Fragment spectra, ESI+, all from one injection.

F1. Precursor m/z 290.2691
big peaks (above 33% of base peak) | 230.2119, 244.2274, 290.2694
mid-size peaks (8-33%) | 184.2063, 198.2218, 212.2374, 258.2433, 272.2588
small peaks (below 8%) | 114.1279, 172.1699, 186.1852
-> Best ion formula, uncertain: C16H36NO3+. RT 263 s.
Peak assignments: m/z 290.2694 C16H36NO3+ (precursor); m/z 272.2588 C16H34NO2+ (H2O lost); m/z 258.2433 C15H32NO2+ (CH4O lost); m/z 244.2274 C14H30NO2+ (C2H6O lost); m/z 230.2119 C13H28NO2+ (C3H8O lost); m/z 212.2374 C14H30N+ (C2H6O3 lost); m/z 198.2218 C13H28N+ (C3H8O3 lost); m/z 186.1852 C11H24NO+ (C5H12O2 lost); m/z 184.2063 C12H26N+ (C4H10O3 lost); m/z 172.1699 C10H22NO+ (C6H14O2 lost); m/z 114.1279 C7H16N+ (C9H20O3 lost)

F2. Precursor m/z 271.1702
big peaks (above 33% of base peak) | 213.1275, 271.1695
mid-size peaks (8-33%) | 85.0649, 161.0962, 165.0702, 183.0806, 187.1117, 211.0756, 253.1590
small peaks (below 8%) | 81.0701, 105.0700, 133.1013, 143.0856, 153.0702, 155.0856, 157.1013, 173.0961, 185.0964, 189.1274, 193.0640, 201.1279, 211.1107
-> Ion formula C18H23O2+; adduct and structure open. RT 252 s.
Peak assignments: m/z 271.1695 C18H23O2+ (precursor); m/z 253.1590 C18H21O+ (H2O lost); m/z 213.1275 C15H17O+ (C3H6O lost); m/z 201.1279 C14H17O+ (C4H6O lost); m/z 189.1274 C13H17O+ (C5H6O lost); m/z 187.1117 C13H15O+ (C5H8O lost); m/z 185.0964 C13H13O+ (C5H10O lost); m/z 183.0806 C13H11O+ (C5H12O lost); m/z 173.0961 C12H13O+ (C6H10O lost); m/z 161.0962 C11H13O+ (C7H10O lost); m/z 157.1013 C12H13+ (C6H10O2 lost); m/z 155.0856 C12H11+ (C6H12O2 lost); m/z 153.0702 C12H9+ (C6H14O2 lost); m/z 143.0856 C11H11+ (C7H12O2 lost); m/z 133.1013 C10H13+ (C8H10O2 lost); m/z 105.0700 C8H9+ (C10H14O2 lost); m/z 85.0649 C5H9O+ (C13H14O lost); m/z 81.0701 C6H9+ (C12H14O2 lost)

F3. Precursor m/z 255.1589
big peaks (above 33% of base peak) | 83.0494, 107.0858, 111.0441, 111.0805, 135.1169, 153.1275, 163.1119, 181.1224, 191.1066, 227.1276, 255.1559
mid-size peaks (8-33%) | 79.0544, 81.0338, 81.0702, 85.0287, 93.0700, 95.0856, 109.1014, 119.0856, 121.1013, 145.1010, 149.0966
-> Best ion formula, uncertain: C14H23O4+. RT 267 s.
Peak assignments: m/z 227.1276 C12H19O4+ (C2H4 lost); m/z 191.1066 C12H15O2+ (C2H8O2 lost); m/z 181.1224 C11H17O2+ (C3H6O2 lost); m/z 163.1119 C11H15O+ (C3H8O3 lost); m/z 153.1275 C10H17O+ (C4H6O3 lost); m/z 149.0966 C10H13O+ (C4H10O3 lost); m/z 145.1010 C11H13+ (C3H10O4 lost); m/z 135.1169 C10H15+ (C4H8O4 lost); m/z 121.1013 C9H13+ (C5H10O4 lost); m/z 119.0856 C9H11+ (C5H12O4 lost); m/z 111.0805 C7H11O+ (C7H12O3 lost); m/z 111.0441 C6H7O2+ (C8H16O2 lost); m/z 109.1014 C8H13+ (C6H10O4 lost); m/z 107.0858 C8H11+ (C6H12O4 lost); m/z 95.0856 C7H11+ (C7H12O4 lost); m/z 93.0700 C7H9+ (C7H14O4 lost); m/z 85.0287 C4H5O2+ (C10H18O2 lost); m/z 83.0494 C5H7O+ (C9H16O3 lost); m/z 81.0702 C6H9+ (C8H14O4 lost); m/z 81.0338 C5H5O+ (C9H18O3 lost); m/z 79.0544 C6H7+ (C8H16O4 lost)

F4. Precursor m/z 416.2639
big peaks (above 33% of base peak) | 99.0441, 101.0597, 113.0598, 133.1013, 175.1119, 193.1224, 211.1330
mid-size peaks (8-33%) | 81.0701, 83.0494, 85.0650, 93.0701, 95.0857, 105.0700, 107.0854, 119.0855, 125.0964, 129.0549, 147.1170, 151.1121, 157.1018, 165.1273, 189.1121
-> C21H38NO7+; most likely C21H34O7 as [M+NH4]+. No structure assigned. RT 276 s.
Peak assignments: m/z 211.1330 C12H19O3+; m/z 193.1224 C12H17O2+; m/z 189.1121 C9H17O4+; m/z 175.1119 C12H15O+; m/z 165.1273 C11H17O+; m/z 157.1018 C12H13+; m/z 151.1121 C10H15O+; m/z 147.1170 C11H15+; m/z 133.1013 C10H13+; m/z 129.0549 C6H9O3+; m/z 125.0964 C8H13O+; m/z 119.0855 C9H11+; m/z 113.0598 C6H9O2+; m/z 107.0854 C8H11+; m/z 105.0700 C8H9+; m/z 101.0597 C5H9O2+; m/z 99.0441 C5H7O2+; m/z 95.0857 C7H11+; m/z 93.0701 C7H9+; m/z 85.0650 C5H9O+; m/z 83.0494 C5H7O+; m/z 81.0701 C6H9+

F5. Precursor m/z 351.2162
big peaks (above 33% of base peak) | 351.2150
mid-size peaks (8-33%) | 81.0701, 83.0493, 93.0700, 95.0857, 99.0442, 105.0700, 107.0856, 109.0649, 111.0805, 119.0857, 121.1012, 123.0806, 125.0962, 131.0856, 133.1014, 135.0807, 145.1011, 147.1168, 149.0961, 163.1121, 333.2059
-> Ion formula C20H31O5+; adduct and structure open. RT 273 s.
Peak assignments: m/z 351.2150 C20H31O5+ (precursor); m/z 333.2059 C20H29O4+ (H2O lost); m/z 163.1121 C11H15O+ (C9H16O4 lost); m/z 149.0961 C10H13O+; m/z 147.1168 C11H15+; m/z 145.1011 C11H13+; m/z 133.1014 C10H13+; m/z 131.0856 C10H11+; m/z 125.0962 C8H13O+; m/z 123.0806 C8H11O+; m/z 121.1012 C9H13+; m/z 119.0857 C9H11+; m/z 111.0805 C7H11O+; m/z 109.0649 C7H9O+; m/z 107.0856 C8H11+; m/z 105.0700 C8H9+; m/z 99.0442 C5H7O2+; m/z 95.0857 C7H11+; m/z 93.0700 C7H9+; m/z 83.0493 C5H7O+; m/z 81.0701 C6H9+

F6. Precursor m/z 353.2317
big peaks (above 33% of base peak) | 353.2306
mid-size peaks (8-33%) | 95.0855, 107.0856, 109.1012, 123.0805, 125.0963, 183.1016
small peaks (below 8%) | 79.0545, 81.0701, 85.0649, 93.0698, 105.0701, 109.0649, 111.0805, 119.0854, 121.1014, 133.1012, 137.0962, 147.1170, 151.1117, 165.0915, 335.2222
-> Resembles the [M+H-H2O]+ spectrum of FA 18:2;O3 (m/z 311.2217); the precursor differs by +C2H2O. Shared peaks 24, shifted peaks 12. That gives C20H33O5+. Treat the relationship as a lead only. RT 266 s.
Peak assignments: m/z 353.2306 C20H33O5+ (precursor); m/z 335.2222 C20H31O4+ (H2O lost); m/z 165.0915 C10H13O2+ (C10H20O3 lost); m/z 151.1117 C10H15O+; m/z 147.1170 C11H15+; m/z 137.0962 C9H13O+; m/z 133.1012 C10H13+; m/z 125.0963 C8H13O+; m/z 123.0805 C8H11O+; m/z 121.1014 C9H13+; m/z 119.0854 C9H11+; m/z 111.0805 C7H11O+; m/z 109.1012 C8H13+; m/z 109.0649 C7H9O+; m/z 107.0856 C8H11+; m/z 105.0701 C8H9+; m/z 95.0855 C7H11+; m/z 93.0698 C7H9+; m/z 81.0701 C6H9+; m/z 79.0545 C6H7+

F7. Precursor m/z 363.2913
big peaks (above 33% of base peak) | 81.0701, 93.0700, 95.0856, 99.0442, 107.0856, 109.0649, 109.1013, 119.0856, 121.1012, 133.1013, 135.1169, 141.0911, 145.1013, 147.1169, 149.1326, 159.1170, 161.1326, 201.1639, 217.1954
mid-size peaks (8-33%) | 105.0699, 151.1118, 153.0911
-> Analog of Androstane-3,17-diol (CC12CCC3C(CCC4CC(O)CCC43C)C1CCC2O); mass difference +70.0419, +C4H6O. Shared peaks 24, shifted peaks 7. Likely C23H38O3, observed as [M+H]+. The scaffold is a hypothesis. RT 268 s.
Peak assignments: m/z 217.1954 C16H25+ (C7H14O3 lost); m/z 201.1639 C15H21+ (C8H18O3 lost); m/z 161.1326 C12H17+; m/z 159.1170 C12H15+; m/z 151.1118 C10H15O+; m/z 149.1326 C11H17+; m/z 147.1169 C11H15+; m/z 145.1013 C11H13+; m/z 141.0911 C8H13O2+; m/z 135.1169 C10H15+; m/z 133.1013 C10H13+; m/z 121.1012 C9H13+; m/z 119.0856 C9H11+; m/z 109.1013 C8H13+; m/z 107.0856 C8H11+; m/z 105.0699 C8H9+; m/z 95.0856 C7H11+; m/z 93.0700 C7H9+; m/z 81.0701 C6H9+

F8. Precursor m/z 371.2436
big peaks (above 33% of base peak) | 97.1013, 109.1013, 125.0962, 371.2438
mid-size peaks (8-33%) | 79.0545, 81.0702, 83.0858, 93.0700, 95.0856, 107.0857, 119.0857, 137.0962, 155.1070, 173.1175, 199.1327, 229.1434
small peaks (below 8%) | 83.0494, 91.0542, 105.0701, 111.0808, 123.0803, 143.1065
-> Ion formula C20H35O6+; adduct and structure open. This ion alone may not settle the call. RT 266 s.
Peak assignments: m/z 371.2438 C20H35O6+ (precursor); m/z 229.1434 C12H21O4+ (C8H14O2 lost); m/z 199.1327 C11H19O3+ (C9H16O3 lost); m/z 173.1175 C9H17O3+ (C11H18O3 lost); m/z 155.1070 C9H15O2+; m/z 143.1065 C8H15O2+; m/z 137.0962 C9H13O+; m/z 125.0962 C8H13O+; m/z 123.0803 C8H11O+; m/z 119.0857 C9H11+; m/z 111.0808 C7H11O+; m/z 109.1013 C8H13+; m/z 107.0857 C8H11+; m/z 105.0701 C8H9+; m/z 97.1013 C7H13+; m/z 95.0856 C7H11+; m/z 93.0700 C7H9+; m/z 91.0542 C7H7+; m/z 83.0858 C6H11+; m/z 83.0494 C5H7O+; m/z 81.0702 C6H9+; m/z 79.0545 C6H7+

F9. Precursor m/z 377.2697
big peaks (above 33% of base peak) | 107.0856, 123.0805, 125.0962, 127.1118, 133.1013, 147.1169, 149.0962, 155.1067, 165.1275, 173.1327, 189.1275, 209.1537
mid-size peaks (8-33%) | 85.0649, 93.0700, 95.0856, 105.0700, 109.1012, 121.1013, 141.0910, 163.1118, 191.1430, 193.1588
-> Precursor ion composition C23H37O4+; no structure assigned. RT 275 s.
Peak assignments: m/z 209.1537 C13H21O2+ (C10H16O2 lost); m/z 193.1588 C13H21O+ (C10H16O3 lost); m/z 191.1430 C13H19O+ (C10H18O3 lost); m/z 189.1275 C13H17O+ (C10H20O3 lost); m/z 173.1327 C13H17+; m/z 165.1275 C11H17O+; m/z 163.1118 C11H15O+; m/z 155.1067 C9H15O2+; m/z 149.0962 C10H13O+; m/z 147.1169 C11H15+; m/z 141.0910 C8H13O2+; m/z 133.1013 C10H13+; m/z 127.1118 C8H15O+; m/z 125.0962 C8H13O+; m/z 123.0805 C8H11O+; m/z 121.1013 C9H13+; m/z 109.1012 C8H13+; m/z 107.0856 C8H11+; m/z 105.0700 C8H9+; m/z 95.0856 C7H11+; m/z 93.0700 C7H9+; m/z 85.0649 C5H9O+

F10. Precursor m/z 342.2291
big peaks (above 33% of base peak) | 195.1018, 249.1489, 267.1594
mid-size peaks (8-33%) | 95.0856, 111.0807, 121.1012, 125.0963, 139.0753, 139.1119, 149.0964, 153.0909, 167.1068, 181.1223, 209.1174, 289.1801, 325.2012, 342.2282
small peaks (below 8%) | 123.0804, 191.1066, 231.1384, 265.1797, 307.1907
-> Ion formula C18H32NO5+; adduct and structure open. RT 265 s.
Peak assignments: m/z 342.2282 C18H32NO5+ (precursor); m/z 325.2012 C18H29O5+ (NH3 lost); m/z 307.1907 C18H27O4+ (H2O + NH3 lost); m/z 289.1801 C18H25O3+ (2 H2O + NH3 lost); m/z 267.1594 C15H23O4+ (C3H9NO lost); m/z 265.1797 C16H25O3+ (C2H7NO2 lost); m/z 249.1489 C15H21O3+ (C3H11NO2 lost); m/z 231.1384 C15H19O2+ (C3H13NO3 lost); m/z 209.1174 C12H17O3+ (C6H15NO2 lost); m/z 195.1018 C11H15O3+ (C7H17NO2 lost); m/z 181.1223 C11H17O2+ (C7H15NO3 lost); m/z 167.1068 C10H15O2+ (C8H17NO3 lost); m/z 153.0909 C9H13O2+ (C9H19NO3 lost); m/z 149.0964 C10H13O+ (C8H19NO4 lost); m/z 139.1119 C9H15O+; m/z 139.0753 C8H11O2+; m/z 125.0963 C8H13O+; m/z 123.0804 C8H11O+; m/z 121.1012 C9H13+; m/z 111.0807 C7H11O+; m/z 95.0856 C7H11+

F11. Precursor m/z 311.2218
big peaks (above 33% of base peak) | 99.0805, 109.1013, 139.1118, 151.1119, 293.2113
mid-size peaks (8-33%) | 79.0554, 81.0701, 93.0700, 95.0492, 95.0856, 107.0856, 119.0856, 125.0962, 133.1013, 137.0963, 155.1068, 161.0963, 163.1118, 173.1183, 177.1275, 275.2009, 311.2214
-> Ion formula C18H31O4+; adduct and structure open. RT 264 s.
Peak assignments: m/z 311.2214 C18H31O4+ (precursor); m/z 293.2113 C18H29O3+ (H2O lost); m/z 275.2009 C18H27O2+ (2 H2O lost); m/z 177.1275 C12H17O+ (C6H14O3 lost); m/z 173.1183 C9H17O3+ (C9H14O lost); m/z 163.1118 C11H15O+ (C7H16O3 lost); m/z 161.0963 C11H13O+ (C7H18O3 lost); m/z 155.1068 C9H15O2+ (C9H16O2 lost); m/z 151.1119 C10H15O+ (C8H16O3 lost); m/z 139.1118 C9H15O+ (C9H16O3 lost); m/z 137.0963 C9H13O+ (C9H18O3 lost); m/z 133.1013 C10H13+ (C8H18O4 lost); m/z 125.0962 C8H13O+ (C10H18O3 lost); m/z 119.0856 C9H11+ (C9H20O4 lost); m/z 109.1013 C8H13+; m/z 107.0856 C8H11+; m/z 99.0805 C6H11O+; m/z 95.0856 C7H11+; m/z 95.0492 C6H7O+; m/z 93.0700 C7H9+; m/z 81.0701 C6H9+

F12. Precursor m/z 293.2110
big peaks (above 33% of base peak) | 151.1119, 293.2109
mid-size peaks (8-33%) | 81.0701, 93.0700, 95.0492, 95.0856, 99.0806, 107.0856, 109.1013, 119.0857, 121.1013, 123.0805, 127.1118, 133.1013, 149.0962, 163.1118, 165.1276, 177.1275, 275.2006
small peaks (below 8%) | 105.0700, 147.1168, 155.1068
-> Ion formula C18H29O3+; adduct and structure open. RT 265 s.
Peak assignments: m/z 293.2109 C18H29O3+ (precursor); m/z 275.2006 C18H27O2+ (H2O lost); m/z 177.1275 C12H17O+ (C6H12O2 lost); m/z 165.1276 C11H17O+ (C7H12O2 lost); m/z 163.1118 C11H15O+ (C7H14O2 lost); m/z 155.1068 C9H15O2+ (C9H14O lost); m/z 151.1119 C10H15O+ (C8H14O2 lost); m/z 149.0962 C10H13O+ (C8H16O2 lost); m/z 147.1168 C11H15+ (C7H14O3 lost); m/z 133.1013 C10H13+ (C8H16O3 lost); m/z 127.1118 C8H15O+ (C10H14O2 lost); m/z 123.0805 C8H11O+ (C10H18O2 lost); m/z 121.1013 C9H13+ (C9H16O3 lost); m/z 119.0857 C9H11+ (C9H18O3 lost); m/z 109.1013 C8H13+ (C10H16O3 lost); m/z 107.0856 C8H11+ (C10H18O3 lost); m/z 105.0700 C8H9+ (C10H20O3 lost); m/z 99.0806 C6H11O+ (C12H18O2 lost); m/z 95.0856 C7H11+ (C11H18O3 lost); m/z 95.0492 C6H7O+ (C12H22O2 lost); m/z 93.0700 C7H9+; m/z 81.0701 C6H9+

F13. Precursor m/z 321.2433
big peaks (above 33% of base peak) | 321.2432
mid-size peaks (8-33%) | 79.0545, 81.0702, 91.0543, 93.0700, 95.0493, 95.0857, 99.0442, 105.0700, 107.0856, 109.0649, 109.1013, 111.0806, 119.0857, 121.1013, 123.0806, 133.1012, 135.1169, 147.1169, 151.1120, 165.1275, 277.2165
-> Ion formula C20H33O3+; adduct and structure open. RT 252 s.
Peak assignments: m/z 321.2432 C20H33O3+ (precursor); m/z 277.2165 C18H29O2+ (C2H4O lost); m/z 165.1275 C11H17O+ (C9H16O2 lost); m/z 151.1120 C10H15O+ (C10H18O2 lost); m/z 147.1169 C11H15+ (C9H18O3 lost); m/z 135.1169 C10H15+ (C10H18O3 lost); m/z 133.1012 C10H13+ (C10H20O3 lost); m/z 123.0806 C8H11O+ (C12H22O2 lost); m/z 121.1013 C9H13+; m/z 119.0857 C9H11+; m/z 111.0806 C7H11O+; m/z 109.1013 C8H13+; m/z 109.0649 C7H9O+; m/z 107.0856 C8H11+; m/z 105.0700 C8H9+; m/z 99.0442 C5H7O2+; m/z 95.0857 C7H11+; m/z 95.0493 C6H7O+; m/z 93.0700 C7H9+; m/z 91.0543 C7H7+; m/z 81.0702 C6H9+; m/z 79.0545 C6H7+

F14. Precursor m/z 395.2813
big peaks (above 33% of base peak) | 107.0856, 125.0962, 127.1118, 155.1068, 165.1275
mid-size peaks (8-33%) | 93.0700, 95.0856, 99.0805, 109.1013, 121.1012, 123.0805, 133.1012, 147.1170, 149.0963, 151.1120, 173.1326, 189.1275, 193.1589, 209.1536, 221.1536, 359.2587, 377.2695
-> Ion formula C23H39O5+; adduct and structure open. RT 270 s.
Peak assignments: m/z 377.2695 C23H37O4+ (H2O lost); m/z 359.2587 C23H35O3+ (2 H2O lost); m/z 221.1536 C14H21O2+ (C9H18O3 lost); m/z 209.1536 C13H21O2+ (C10H18O3 lost); m/z 193.1589 C13H21O+; m/z 189.1275 C13H17O+; m/z 173.1326 C13H17+; m/z 165.1275 C11H17O+; m/z 155.1068 C9H15O2+; m/z 151.1120 C10H15O+; m/z 149.0963 C10H13O+; m/z 147.1170 C11H15+; m/z 133.1012 C10H13+; m/z 127.1118 C8H15O+; m/z 125.0962 C8H13O+; m/z 123.0805 C8H11O+; m/z 121.1012 C9H13+; m/z 109.1013 C8H13+; m/z 107.0856 C8H11+; m/z 99.0805 C6H11O+; m/z 95.0856 C7H11+; m/z 93.0700 C7H9+

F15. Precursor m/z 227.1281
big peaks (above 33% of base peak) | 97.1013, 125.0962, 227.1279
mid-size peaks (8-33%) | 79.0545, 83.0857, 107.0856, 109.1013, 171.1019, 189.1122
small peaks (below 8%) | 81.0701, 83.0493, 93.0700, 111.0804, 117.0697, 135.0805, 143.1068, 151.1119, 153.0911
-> Ion formula C12H19O4+; adduct and structure open. Possibly formed in the source. RT 257 s.
Peak assignments: m/z 227.1279 C12H19O4+ (precursor); m/z 189.1122 C9H17O4+ (C3H2 lost); m/z 171.1019 C9H15O3+ (C3H4O lost); m/z 153.0911 C9H13O2+ (C3H6O2 lost); m/z 151.1119 C10H15O+ (C2H4O3 lost); m/z 143.1068 C8H15O2+ (C4H4O2 lost); m/z 125.0962 C8H13O+ (C4H6O3 lost); m/z 117.0697 C9H9+ (C3H10O4 lost); m/z 111.0804 C7H11O+ (C5H8O3 lost); m/z 109.1013 C8H13+ (C4H6O4 lost); m/z 107.0856 C8H11+ (C4H8O4 lost); m/z 97.1013 C7H13+ (C5H6O4 lost); m/z 93.0700 C7H9+ (C5H10O4 lost); m/z 83.0857 C6H11+ (C6H8O4 lost); m/z 83.0493 C5H7O+ (C7H12O3 lost); m/z 81.0701 C6H9+ (C6H10O4 lost); m/z 79.0545 C6H7+ (C6H12O4 lost)

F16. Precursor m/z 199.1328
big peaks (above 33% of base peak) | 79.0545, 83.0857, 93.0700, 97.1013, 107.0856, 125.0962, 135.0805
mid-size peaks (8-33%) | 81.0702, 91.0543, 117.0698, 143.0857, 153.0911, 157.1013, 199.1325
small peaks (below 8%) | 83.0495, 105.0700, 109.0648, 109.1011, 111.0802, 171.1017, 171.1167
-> Ion formula C11H19O3+; adduct and structure open. RT 258 s.
Possible structures for C11H20O4 [M+H-H2O]+ (probability): 0.30 azelaic acid monoethyl ester, CCOC(=O)CCCCCCCC(=O)O; 0.70 other
Peak assignments: m/z 199.1325 C11H19O3+ (precursor); m/z 171.1017 C9H15O3+ (C2H4 lost); m/z 153.0911 C9H13O2+ (C2H6O lost); m/z 125.0962 C8H13O+ (C3H6O2 lost); m/z 117.0698 C9H9+ (C2H10O3 lost); m/z 111.0802 C7H11O+ (C4H8O2 lost); m/z 109.1011 C8H13+ (C3H6O3 lost); m/z 109.0648 C7H9O+ (C4H10O2 lost); m/z 107.0856 C8H11+ (C3H8O3 lost); m/z 105.0700 C8H9+ (C3H10O3 lost); m/z 97.1013 C7H13+ (C4H6O3 lost); m/z 93.0700 C7H9+ (C4H10O3 lost); m/z 91.0543 C7H7+ (C4H12O3 lost); m/z 83.0857 C6H11+ (C5H8O3 lost); m/z 83.0495 C5H7O+ (C6H12O2 lost); m/z 81.0702 C6H9+ (C5H10O3 lost); m/z 79.0545 C6H7+ (C5H12O3 lost)

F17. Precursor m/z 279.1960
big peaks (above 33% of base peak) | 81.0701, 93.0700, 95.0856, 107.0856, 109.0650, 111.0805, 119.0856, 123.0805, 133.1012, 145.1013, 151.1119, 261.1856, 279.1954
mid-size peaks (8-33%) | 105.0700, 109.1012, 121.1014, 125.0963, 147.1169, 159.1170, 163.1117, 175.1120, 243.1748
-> Ion formula C17H27O3+; adduct and structure open. RT 257 s.
Peak assignments: m/z 279.1954 C17H27O3+ (precursor); m/z 261.1856 C17H25O2+ (H2O lost); m/z 243.1748 C17H23O+ (2 H2O lost); m/z 175.1120 C12H15O+ (C5H12O2 lost); m/z 163.1117 C11H15O+ (C6H12O2 lost); m/z 159.1170 C12H15+ (C5H12O3 lost); m/z 151.1119 C10H15O+ (C7H12O2 lost); m/z 147.1169 C11H15+ (C6H12O3 lost); m/z 145.1013 C11H13+ (C6H14O3 lost); m/z 133.1012 C10H13+ (C7H14O3 lost); m/z 125.0963 C8H13O+ (C9H14O2 lost); m/z 123.0805 C8H11O+ (C9H16O2 lost); m/z 121.1014 C9H13+ (C8H14O3 lost); m/z 119.0856 C9H11+ (C8H16O3 lost); m/z 111.0805 C7H11O+ (C10H16O2 lost); m/z 109.1012 C8H13+ (C9H14O3 lost); m/z 109.0650 C7H9O+ (C10H18O2 lost); m/z 107.0856 C8H11+ (C9H16O3 lost); m/z 105.0700 C8H9+ (C9H18O3 lost); m/z 95.0856 C7H11+ (C10H16O3 lost); m/z 93.0700 C7H9+ (C10H18O3 lost); m/z 81.0701 C6H9+ (C11H18O3 lost)

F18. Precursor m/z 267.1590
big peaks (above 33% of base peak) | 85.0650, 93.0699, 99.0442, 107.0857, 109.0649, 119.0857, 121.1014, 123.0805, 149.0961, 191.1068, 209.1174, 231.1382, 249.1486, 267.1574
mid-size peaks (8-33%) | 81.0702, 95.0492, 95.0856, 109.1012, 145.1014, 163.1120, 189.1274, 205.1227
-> Unassigned. RT 260 s.

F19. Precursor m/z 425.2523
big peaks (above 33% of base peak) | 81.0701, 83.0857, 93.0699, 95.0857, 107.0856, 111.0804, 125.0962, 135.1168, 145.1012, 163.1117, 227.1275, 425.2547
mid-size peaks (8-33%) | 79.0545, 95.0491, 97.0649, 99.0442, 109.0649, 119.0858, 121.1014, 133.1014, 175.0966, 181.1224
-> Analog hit: FA 18:3;O2 | [M+H-H2O]+ | delta +132.0423 | +C5H8O4. 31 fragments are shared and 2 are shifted. That gives C23H37O7+. The link is tentative. RT 277 s.
Peak assignments: m/z 425.2547 C23H37O7+ (precursor); m/z 227.1275 C12H19O4+ (C11H18O3 lost); m/z 163.1117 C11H15O+; m/z 145.1012 C11H13+; m/z 135.1168 C10H15+; m/z 133.1014 C10H13+; m/z 125.0962 C8H13O+; m/z 121.1014 C9H13+; m/z 119.0858 C9H11+; m/z 111.0804 C7H11O+; m/z 109.0649 C7H9O+; m/z 107.0856 C8H11+; m/z 97.0649 C6H9O+; m/z 95.0857 C7H11+; m/z 95.0491 C6H7O+; m/z 93.0699 C7H9+; m/z 83.0857 C6H11+; m/z 81.0701 C6H9+; m/z 79.0545 C6H7+

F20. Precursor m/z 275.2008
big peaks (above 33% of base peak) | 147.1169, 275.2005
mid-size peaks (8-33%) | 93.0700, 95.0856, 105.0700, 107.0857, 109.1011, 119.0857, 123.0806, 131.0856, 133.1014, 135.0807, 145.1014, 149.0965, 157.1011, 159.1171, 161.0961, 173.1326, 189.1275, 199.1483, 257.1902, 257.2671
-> Ion formula C18H27O2+; adduct and structure open. RT 256 s.
Peak assignments: m/z 275.2005 C18H27O2+ (precursor); m/z 257.1902 C18H25O+ (H2O lost); m/z 199.1483 C15H19+ (C3H8O2 lost); m/z 189.1275 C13H17O+ (C5H10O lost); m/z 173.1326 C13H17+ (C5H10O2 lost); m/z 161.0961 C11H13O+ (C7H14O lost); m/z 159.1171 C12H15+ (C6H12O2 lost); m/z 157.1011 C12H13+ (C6H14O2 lost); m/z 149.0965 C10H13O+ (C8H14O lost); m/z 147.1169 C11H15+ (C7H12O2 lost); m/z 145.1014 C11H13+ (C7H14O2 lost); m/z 133.1014 C10H13+ (C8H14O2 lost); m/z 131.0856 C10H11+ (C8H16O2 lost); m/z 123.0806 C8H11O+ (C10H16O lost); m/z 119.0857 C9H11+ (C9H16O2 lost); m/z 109.1011 C8H13+ (C10H14O2 lost); m/z 107.0857 C8H11+ (C10H16O2 lost); m/z 105.0700 C8H9+ (C10H18O2 lost); m/z 95.0856 C7H11+ (C11H16O2 lost); m/z 93.0700 C7H9+ (C11H18O2 lost)

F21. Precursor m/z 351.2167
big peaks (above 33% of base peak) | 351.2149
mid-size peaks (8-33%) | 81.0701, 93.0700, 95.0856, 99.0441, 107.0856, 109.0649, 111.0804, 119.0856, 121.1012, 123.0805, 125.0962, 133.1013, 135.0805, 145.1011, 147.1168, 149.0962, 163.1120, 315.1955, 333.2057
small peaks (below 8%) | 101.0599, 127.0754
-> No annotation. RT 255 s.

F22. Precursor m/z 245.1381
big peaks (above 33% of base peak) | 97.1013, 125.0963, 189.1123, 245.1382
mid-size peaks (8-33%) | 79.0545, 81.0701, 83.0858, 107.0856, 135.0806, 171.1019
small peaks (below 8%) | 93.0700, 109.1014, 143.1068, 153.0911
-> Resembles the [M+H]+ spectrum of Diethyl 2-methyl-3-oxosuccinate (CCOC(=O)C(=O)C(C)C(=O)OCC, m/z 203.0914); the precursor differs by +C3H6. 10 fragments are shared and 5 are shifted. That gives C12H20O5 ([M+H]+). The scaffold is a hypothesis. RT 257 s.
Peak assignments: m/z 245.1382 C12H21O5+ (precursor); m/z 189.1123 C9H17O4+ (C3H4O lost); m/z 171.1019 C9H15O3+ (C3H6O2 lost); m/z 153.0911 C9H13O2+ (C3H8O3 lost); m/z 125.0963 C8H13O+ (C4H8O4 lost); m/z 109.1014 C8H13+ (C4H8O5 lost); m/z 107.0856 C8H11+ (C4H10O5 lost); m/z 97.1013 C7H13+ (C5H8O5 lost); m/z 93.0700 C7H9+ (C5H12O5 lost); m/z 83.0858 C6H11+ (C6H10O5 lost); m/z 81.0701 C6H9+ (C6H12O5 lost); m/z 79.0545 C6H7+ (C6H14O5 lost)

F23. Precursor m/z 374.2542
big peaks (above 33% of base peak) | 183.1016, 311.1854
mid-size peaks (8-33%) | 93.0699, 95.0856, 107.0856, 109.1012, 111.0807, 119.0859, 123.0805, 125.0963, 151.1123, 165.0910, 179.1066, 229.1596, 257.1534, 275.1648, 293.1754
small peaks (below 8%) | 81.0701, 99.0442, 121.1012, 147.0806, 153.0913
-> C19H36NO6+; most likely C19H32O6 as [M+NH4]+. No structure assigned. RT 273 s.
Peak assignments: m/z 311.1854 C17H27O5+ (C2H9NO lost); m/z 293.1754 C17H25O4+ (C2H11NO2 lost); m/z 275.1648 C17H23O3+ (C2H13NO3 lost); m/z 257.1534 C17H21O2+ (C2H15NO4 lost); m/z 229.1596 C16H21O+ (C3H15NO5 lost); m/z 183.1016 C10H15O3+ (C9H21NO3 lost); m/z 179.1066 C11H15O2+ (C8H21NO4 lost); m/z 165.0910 C10H13O2+; m/z 153.0913 C9H13O2+; m/z 151.1123 C10H15O+; m/z 147.0806 C10H11O+; m/z 125.0963 C8H13O+; m/z 123.0805 C8H11O+; m/z 121.1012 C9H13+; m/z 119.0859 C9H11+; m/z 111.0807 C7H11O+; m/z 109.1012 C8H13+; m/z 107.0856 C8H11+; m/z 99.0442 C5H7O2+; m/z 95.0856 C7H11+; m/z 93.0699 C7H9+; m/z 81.0701 C6H9+

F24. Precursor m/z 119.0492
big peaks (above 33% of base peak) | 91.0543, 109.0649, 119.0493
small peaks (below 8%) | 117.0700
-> Ion formula C8H7O+; adduct and structure open. RT 254 s.
Peak assignments: m/z 119.0493 C8H7O+ (precursor); m/z 91.0543 C7H7+ (CO lost)

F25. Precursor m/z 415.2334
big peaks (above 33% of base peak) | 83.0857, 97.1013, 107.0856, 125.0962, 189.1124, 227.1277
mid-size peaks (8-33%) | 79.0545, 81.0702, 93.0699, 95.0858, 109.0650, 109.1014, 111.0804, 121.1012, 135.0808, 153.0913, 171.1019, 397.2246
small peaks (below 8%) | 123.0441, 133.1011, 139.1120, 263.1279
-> Ion formula C21H35O8+; adduct and structure open. RT 263 s.
Peak assignments: m/z 227.1277 C12H19O4+ (C9H16O4 lost); m/z 189.1124 C9H17O4+; m/z 171.1019 C9H15O3+; m/z 153.0913 C9H13O2+; m/z 139.1120 C9H15O+; m/z 133.1011 C10H13+; m/z 125.0962 C8H13O+; m/z 123.0441 C7H7O2+; m/z 121.1012 C9H13+; m/z 111.0804 C7H11O+; m/z 109.1014 C8H13+; m/z 109.0650 C7H9O+; m/z 107.0856 C8H11+; m/z 97.1013 C7H13+; m/z 95.0858 C7H11+; m/z 93.0699 C7H9+; m/z 83.0857 C6H11+; m/z 81.0702 C6H9+; m/z 79.0545 C6H7+

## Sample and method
Organism listed for the study: Homo sapiens
Instrument: Q Exactive
Extract: ethanol
Material: surface swab
Setting: house
Data set: Homechem LCMS data
